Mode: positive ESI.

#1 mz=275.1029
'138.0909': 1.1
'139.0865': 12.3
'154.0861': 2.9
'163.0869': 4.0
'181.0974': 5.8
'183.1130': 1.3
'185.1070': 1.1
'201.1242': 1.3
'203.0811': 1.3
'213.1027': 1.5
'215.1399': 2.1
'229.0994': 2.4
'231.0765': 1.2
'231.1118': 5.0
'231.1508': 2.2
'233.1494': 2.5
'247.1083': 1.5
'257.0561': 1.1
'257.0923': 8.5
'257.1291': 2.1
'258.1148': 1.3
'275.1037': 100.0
Best ion formula, uncertain: C14H15N2O4+. Eluted at 114 s.
Fragment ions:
  275.1037: C14H15N2O4+ precursor
  257.0923: C14H13N2O3+ (loss of H2O)
  247.1083: C13H15N2O3+ (loss of CO)
  231.1118: C13H15N2O2+ (loss of CO2)
  231.0765: C12H11N2O3+ (loss of C2H4O)
  213.1027: C13H13N2O+ (loss of CH2O3)
  203.0811: C11H11N2O2+ (loss of C3H4O2)
  185.1070: C12H13N2+ (loss of C2H2O4)
  163.0869: C9H11N2O+ (loss of C5H4O3)
  154.0861: C8H12NO2+ (loss of C6H3NO2)
  139.0865: C7H11N2O+ (loss of C7H4O3)
  138.0909: C8H12NO+ (loss of C6H3NO3)

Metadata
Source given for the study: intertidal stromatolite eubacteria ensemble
MS platform: Q Exactive
Material: pool water (dissolved organic matter)
Setting: stromatolite barrage pool
Site: S4
Method: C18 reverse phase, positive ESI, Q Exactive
Extract: methanol (100%)
Data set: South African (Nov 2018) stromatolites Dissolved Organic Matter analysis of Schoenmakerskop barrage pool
